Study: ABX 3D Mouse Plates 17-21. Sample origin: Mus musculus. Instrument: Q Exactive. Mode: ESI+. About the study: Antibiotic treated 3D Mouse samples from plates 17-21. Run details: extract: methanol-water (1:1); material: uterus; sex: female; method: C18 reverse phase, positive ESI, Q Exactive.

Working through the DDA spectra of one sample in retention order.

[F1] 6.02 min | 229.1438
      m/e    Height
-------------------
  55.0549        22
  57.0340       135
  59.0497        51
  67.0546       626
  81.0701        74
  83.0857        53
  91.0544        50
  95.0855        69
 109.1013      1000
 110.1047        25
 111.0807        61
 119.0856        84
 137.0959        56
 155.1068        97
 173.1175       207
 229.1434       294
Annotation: C12H21O4+; most likely C12H20O4 as [M+H]+. No structure assigned.
Assigned peaks: 229.1434: C12H21O4+ (precursor); 173.1175: C9H17O3+ (C3H4O lost); 155.1068: C9H15O2+ (C3H6O2 lost); 137.0959: C9H13O+ (C3H8O3 lost); 119.0856: C9H11+ (C3H10O4 lost); 111.0807: C7H11O+ (C5H10O3 lost); 109.1013: C8H13+ (C4H8O4 lost); 95.0855: C7H11+ (C5H10O4 lost); 91.0544: C7H7+ (C5H14O4 lost); 83.0857: C6H11+ (C6H10O4 lost); 81.0701: C6H9+ (C6H12O4 lost); 67.0546: C5H7+ (C7H14O4 lost); 59.0497: C3H7O+ (C9H14O3 lost); 57.0340: C3H5O+ (C9H16O3 lost)

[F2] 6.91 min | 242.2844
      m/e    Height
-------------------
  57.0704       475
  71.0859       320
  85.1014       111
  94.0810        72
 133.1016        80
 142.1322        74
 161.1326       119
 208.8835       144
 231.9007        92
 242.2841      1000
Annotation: Ion formula C16H36N+; adduct and structure open. Class: Organonitrogen compounds.
Assigned peaks: 242.2841: C16H36N+ (precursor); 85.1014: C6H13+ (C10H23N lost); 71.0859: C5H11+ (C11H25N lost); 57.0704: C4H9+ (C12H27N lost)

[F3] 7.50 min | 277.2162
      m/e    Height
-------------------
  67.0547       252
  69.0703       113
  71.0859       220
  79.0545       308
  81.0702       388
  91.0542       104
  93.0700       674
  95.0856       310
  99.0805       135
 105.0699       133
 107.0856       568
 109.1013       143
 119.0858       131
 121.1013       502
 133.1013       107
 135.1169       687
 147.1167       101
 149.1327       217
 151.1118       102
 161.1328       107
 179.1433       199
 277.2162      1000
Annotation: Ion formula C18H29O2+; adduct and structure open.
Assigned peaks: 277.2162: C18H29O2+ (precursor); 179.1433: C12H19O+ (C6H10O lost); 161.1328: C12H17+ (C6H12O2 lost); 151.1118: C10H15O+ (C8H14O lost); 149.1327: C11H17+ (C7H12O2 lost); 147.1167: C11H15+ (C7H14O2 lost); 135.1169: C10H15+ (C8H14O2 lost); 133.1013: C10H13+ (C8H16O2 lost); 121.1013: C9H13+ (C9H16O2 lost); 119.0858: C9H11+ (C9H18O2 lost); 109.1013: C8H13+ (C10H16O2 lost); 107.0856: C8H11+ (C10H18O2 lost); 105.0699: C8H9+ (C10H20O2 lost); 99.0805: C6H11O+ (C12H18O lost); 95.0856: C7H11+ (C11H18O2 lost); 93.0700: C7H9+ (C11H20O2 lost); 91.0542: C7H7+ (C11H22O2 lost); 81.0702: C6H9+ (C12H20O2 lost); 79.0545: C6H7+ (C12H22O2 lost); 71.0859: C5H11+; 69.0703: C5H9+; 67.0547: C5H7+

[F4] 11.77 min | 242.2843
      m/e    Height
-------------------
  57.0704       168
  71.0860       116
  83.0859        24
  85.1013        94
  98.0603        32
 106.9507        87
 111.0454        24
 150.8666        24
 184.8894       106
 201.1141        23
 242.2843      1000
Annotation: Ion formula C16H36N+; adduct and structure open. Class: Organonitrogen compounds.
Assigned peaks: 242.2843: C16H36N+ (precursor); 85.1013: C6H13+ (C10H23N lost); 83.0859: C6H11+ (C10H25N lost); 71.0860: C5H11+ (C11H25N lost); 57.0704: C4H9+ (C12H27N lost)
